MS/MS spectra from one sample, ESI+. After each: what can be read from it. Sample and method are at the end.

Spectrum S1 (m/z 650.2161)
84.045/0.24 "C4H6NO+"; 102.055/0.59 "C4H8NO2+"; 120.065/0.08
130.050/0.40 "C5H8NO3+"; 158.045/0.54; 181.062/0.11
199.072/0.30 "C8H11N2O4+"; 213.091/0.10 "C14H13O2+"; 217.081/0.79 "C8H13N2O5+"
227.066/0.33 "C9H11N2O5+"; 231.097/0.27 "C9H15N2O5+"; 245.077/1.00 "C9H13N2O6+"
246.079/0.12; 269.077/0.12 "C11H13N2O6+"; 287.089/0.41 "C11H15N2O7+"
288.094/0.09; 320.085/0.11; 328.114/0.40 "C13H18N3O7+"
338.095/0.12 "C9H16N5O9+"; 346.124/0.53 "C13H20N3O8+"; 356.107/0.28
364.136/0.14 "C13H22N3O9+"; 374.118/0.20 "C14H20N3O9+"; 384.102/0.09
402.114/0.22 "C15H20N3O10+"; 439.146/0.08; 457.155/0.13 "C17H29O14+"
614.199/0.12
Call: C24H36N5O16+; most likely C24H35N5O16 as [M+H]+. No structure assigned. (p = 0.95). Eluted at 1.0 min.
Possible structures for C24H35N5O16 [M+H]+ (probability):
- CC(=O)NC(CC(=O)O)C(=O)NC(CCC(=O)O)C(=O)NC(CC(=O)O)C(=O)NC(CCC(=O)O)C(=O)NC(C(=O)O)C(C)O (in silico) 0.19
- not listed 0.81

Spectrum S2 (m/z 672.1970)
209.088/0.04 "C5H13N4O5+"; 221.058/0.03 "C13H10NaO2+"; 245.075/0.03 "C7H14N2NaO6+"
267.054/0.06; 271.093/0.08 "C11H15N2O6+"; 309.062/0.05
327.083/0.16; 338.093/0.04; 340.112/0.07 "C12H19N3NaO7+"
352.111/0.11; 353.102/0.04; 368.107/0.05 "C13H19N3NaO8+"
386.123/0.08 "C20H20NO7+"; 414.111/0.08; 424.098/0.43
425.097/0.09 "C21H17N2O8+"; 497.149/0.03; 515.163/0.27
516.158/0.05; 553.135/0.06 "C17H28N3NaO16+•"; 571.152/0.16
572.155/0.08; 594.128/0.03; 672.195/1.00 "C24H35N5NaO16+ precursor"
Call: C24H35N5NaO16+; most likely C24H35N5O16 as [M+Na]+. No structure assigned. Class: Carboxylic acids and derivatives. (p = 0.91). Eluted at 1.0 min.
Possible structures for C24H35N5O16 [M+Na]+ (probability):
- CC(=O)NC(CC(=O)O)C(=O)NC(CCC(=O)O)C(=O)NC(CC(=O)O)C(=O)NC(CCC(=O)O)C(=O)NC(C(=O)O)C(C)O (in silico) 0.22
- not listed 0.78

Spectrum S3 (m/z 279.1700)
92.052/0.06; 103.054/0.09 "C8H7+"; 108.045/0.12 "C6H6NO+"
120.081/1.00 "C8H10N+"; 121.085/0.07; 124.087/0.12
156.012/0.09; 186.034/0.05; 204.044/0.08
Call: C15H23N2O3+; most likely C15H22N2O3 as [M+H]+. No structure assigned. (p = 1.00). Eluted at 3.1 min.
Possible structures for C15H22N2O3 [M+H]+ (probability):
- H-Phe-Leu-OH, CC(C)CC(NC(=O)C(N)Cc1ccccc1)C(=O)O 0.06
- Phenylalanylisoleucine, CCC(C)C(NC(=O)C(N)Cc1ccccc1)C(=O)O 0.04
- not listed 0.90

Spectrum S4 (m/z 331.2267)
93.070/0.14 "C7H9+"; 105.071/0.19; 107.086/0.19 "C8H11+"
119.085/0.21 "C9H11+"; 131.086/0.19 "C10H11+"; 133.101/0.19 "C10H13+"
143.086/0.21 "C11H11+"; 145.101/0.36 "C11H13+"; 147.081/0.25 "C10H11O+"
147.117/0.36 "C11H15+"; 149.133/0.21 "C11H17+"; 157.102/0.18 "C12H13+"
159.117/0.35 "C12H15+"; 161.096/0.81 "C11H13O+"; 163.111/0.28 "C11H15O+"
171.117/0.22 "C13H15+"; 175.112/0.54 "C12H15O+"; 183.116/0.18
185.097/0.17 "C13H13O+"; 187.111/0.18 "C13H15O+"; 189.128/0.26 "C13H17O+"
253.196/1.00 "C19H25+ (C2H6O3 lost)"; 254.198/0.24; 271.206/0.67 "C19H27O+ (C2H4O2 lost)"
272.207/0.14; 295.208/0.24; 313.216/0.19
331.227/0.66 "C21H31O3+ precursor"
Call: Level 3: related to the [M+H]+ ion of 9-hydroxy-1,4a-dimethyl-7-propan-2-yl-2,3,4,9,10,10a-hexahydrophenanthrene-1-carboxylic acid, CC(C)c1ccc2c(c1)C(O)CC1C(C)(C(=O)O)CCCC21C, with +CH2 (+14.0157 Da). Formula C21H30O3, [M+H]+. The link is tentative. Eluted at 4.5 min.

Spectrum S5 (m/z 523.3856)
109.075/0.05 "C6H9N2+"; 170.093/0.50 "C7H12N3O2+"; 171.095/0.07
179.073/0.03; 180.114/0.08 "C9H14N3O+"; 197.141/0.21 "C9H17N4O+"
212.107/0.03; 224.103/0.11 "C10H14N3O3+"; 241.129/0.74 "C10H17N4O3+"
242.135/0.09; 245.050/0.04; 301.158/0.04
411.199/0.10; 426.354/0.10; 431.251/0.03
444.369/0.05; 461.388/0.08; 462.391/0.04
486.321/0.04; 503.272/0.04; 505.375/0.99 "C28H49N4O4+ (H2O lost)"
506.380/0.28; 507.379/0.06; 523.385/1.00 "C28H51N4O5+ precursor"
Call: C28H51N4O5+; most likely C28H50N4O5 as [M+H]+. No structure assigned. (p = 0.91). Eluted at 5.4 min.
Possible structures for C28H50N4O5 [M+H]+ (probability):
- CCCCCCC(O)CCCCCCCCCCC(=O)NCCC(=O)NC(Cc1cncn1C)C(=O)O (in silico) 0.22
- not listed 0.78

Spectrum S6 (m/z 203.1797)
79.054/0.07 "C6H7+"; 81.070/0.09 "C6H9+"; 91.054/0.16 "C7H7+"
93.070/0.09 "C7H9+"; 95.084/0.04; 103.055/0.08 "C8H7+"
105.070/1.00 "C8H9+ (C7H14 lost)"; 107.085/0.11 "C8H11+ (C7H12 lost)"; 109.100/0.05
117.069/0.11 "C9H9+ (C6H14 lost)"; 118.076/0.03; 119.086/0.62 "C9H11+ (C6H12 lost)"
120.092/0.05; 121.103/0.06; 131.085/0.21 "C10H11+ (C5H12 lost)"
132.093/0.03; 133.102/0.36 "C10H13+ (C5H10 lost)"; 145.101/0.24 "C11H13+ (C4H10 lost)"
146.111/0.03; 147.117/0.55 "C11H15+ (C4H8 lost)"; 148.121/0.05
159.118/0.10 "C12H15+ (C3H8 lost)"; 160.126/0.08; 161.134/0.11
173.131/0.03; 201.165/0.04; 203.178/0.07 "C15H23+ precursor"
Call: Composition C15H23+; not identified further. (p = 1.00). Eluted at 5.8 min.

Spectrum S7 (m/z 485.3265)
95.088/0.04; 107.085/0.06 "C8H11+"; 109.100/0.03
119.085/0.07 "C9H11+"; 121.066/0.03 "C8H9O+"; 121.101/0.05 "C9H13+"
133.105/0.03; 135.118/0.03; 145.102/0.05 "C11H13+"
147.117/0.11 "C11H15+"; 149.098/0.03; 159.117/0.05 "C12H15+"
161.132/0.11 "C12H17+"; 173.131/0.03; 185.132/0.03 "C14H17+"
189.163/0.03 "C14H21+"; 203.144/0.04 "C14H19O+"; 217.159/0.05 "C15H21O+"
243.175/0.05 "C17H23O+"; 293.224/0.03; 311.239/0.04
331.187/0.04; 345.208/0.07 "C21H29O4+"; 437.261/0.04
452.288/0.04; 467.317/0.06 "C30H43O4+ (H2O lost)"; 468.324/0.04 "C30H44O4+•"
485.326/1.00 "C30H45O5+ precursor"
Call: Composition C30H45O5+; not identified further. (p = 0.99). Eluted at 6.3 min.

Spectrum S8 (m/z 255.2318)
67.056/0.20; 69.071/0.55 "C5H9+"; 79.054/0.45 "C6H7+"
81.070/0.66 "C6H9+"; 83.050/0.12 "C5H7O+"; 83.086/0.91 "C6H11+"
91.055/0.29 "C7H7+"; 93.070/1.00 "C7H9+"; 95.086/0.86 "C7H11+"
96.088/0.09; 97.064/0.58 "C6H9O+"; 97.101/0.52 "C7H13+"
98.105/0.10; 105.067/0.09; 107.086/0.88 "C8H11+"
109.101/0.35 "C8H13+"; 111.081/0.18 "C7H11O+"; 111.117/0.19 "C8H15+"
121.101/0.80 "C9H13+"; 123.116/0.10 "C9H15+"; 125.098/0.13
135.118/0.69 "C10H15+"; 139.111/0.27 "C9H15O+"; 149.133/0.52
153.126/0.15; 163.149/0.41; 167.143/0.12 "C11H19O+ (C5H12O lost)"
219.208/0.16
Call: Composition C16H31O2+; not identified further. (p = 1.00). Eluted at 6.6 min.

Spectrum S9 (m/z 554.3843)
109.100/0.05; 120.080/0.23 "C8H10N+"; 121.081/0.04
133.103/0.04; 161.134/0.05 "C12H17+"; 163.073/0.06
175.149/0.04; 177.126/0.04; 180.102/1.00 "C10H14NO2+"
181.105/0.12; 185.134/0.04; 187.149/0.05
189.167/0.04; 202.125/0.04; 211.154/0.04
215.174/0.04; 225.164/0.08 "C17H21+"; 243.174/0.06 "C17H23O+"
321.257/0.09 "C24H33+"; 339.267/0.22; 340.267/0.04
457.330/0.08 "C29H45O4+ (C5H7NO lost)"; 492.303/0.06; 501.364/0.04
517.314/0.04; 518.363/0.18 "C34H48NO3+ (2 H2O lost)"; 519.373/0.10
520.367/0.06
Call: C34H52NO5+; most likely C34H51NO5 as [M+H]+. No structure assigned. (p = 0.95). Eluted at 7.0 min.
Possible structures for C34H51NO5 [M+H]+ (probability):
- COC(=O)C(Cc1ccccc1)NC(=O)CCC(C)C1CCC2C3C(O)CC4CC(O)CCC4(C)C3CCC12C 0.21
- COC(=O)C(Cc1ccccc1)NC(=O)CCC(C)C1CCC2C3CCC4CC(O)CCC4(C)C3CC(O)C12C (in silico) 0.11
- COC(=O)C(Cc1ccccc1)NC(=O)CCC(C)C1CCC2C3CC(O)C4CC(O)CCC4(C)C3CCC12C 0.08
- not listed 0.60

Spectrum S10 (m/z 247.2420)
79.055/0.57 "C6H7+"; 80.059/0.10; 81.069/0.36 "C6H9+"
83.087/0.09; 91.055/0.26 "C7H7+"; 93.069/0.77 "C7H9+"
94.074/0.12; 95.087/0.55; 105.072/0.10
107.086/0.96 "C8H11+"; 109.099/0.09; 119.087/0.12 "C9H11+"
121.101/1.00 "C9H13+"; 124.088/0.16; 133.101/0.14 "C10H13+"
135.117/0.64 "C10H15+"; 137.128/0.07; 148.087/0.09
149.132/0.56 "C11H17+ (C7H14 lost)"; 150.136/0.14; 161.133/0.07 "C12H17+ (C6H14 lost)"
163.150/0.24; 177.163/0.15 "C13H21+ (C5H10 lost)"; 191.180/0.12 "C14H23+ (C4H8 lost)"
199.148/0.06; 205.196/0.09 "C15H25+ (C3H6 lost)"; 214.171/0.06
247.239/0.15
Call: Composition C18H31+; not identified further. (p = 1.00). Eluted at 7.3 min.

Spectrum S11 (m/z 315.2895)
67.055/0.09 "C5H7+"; 69.073/0.19; 79.054/0.31 "C6H7+"
81.070/0.32 "C6H9+"; 83.085/0.28 "C6H11+"; 93.070/0.33 "C7H9+"
95.086/0.40 "C7H11+"; 97.063/0.32; 97.101/0.26 "C7H13+"
101.061/0.08; 107.085/0.35 "C8H11+"; 109.102/0.19 "C8H13+"
111.080/0.19 "C7H11O+"; 111.117/0.21 "C8H15+"; 121.102/0.49 "C9H13+"
122.106/0.08; 123.115/0.16; 125.097/0.19 "C8H13O+"
135.117/1.00 "C10H15+"; 139.112/0.23 "C9H15O+"; 149.133/0.30 "C11H17+"
163.147/0.28; 165.163/0.16; 177.163/0.18
191.179/0.09; 247.244/0.33; 265.250/0.31
266.256/0.09
Call: C19H39O3+; most likely C19H38O3 as [M+H]+. No structure assigned. (p = 0.97). Eluted at 8.3 min.

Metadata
Organism or sample type: Acinonyx jubatus
MS platform: maXis
Study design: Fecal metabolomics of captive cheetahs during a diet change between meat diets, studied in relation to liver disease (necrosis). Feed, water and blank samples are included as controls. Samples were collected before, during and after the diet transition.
Health: healthy
Treatment: diet change to new meat diet
Material: feces
Time: Day 7
Method: C18 positive ESI maXis
Study: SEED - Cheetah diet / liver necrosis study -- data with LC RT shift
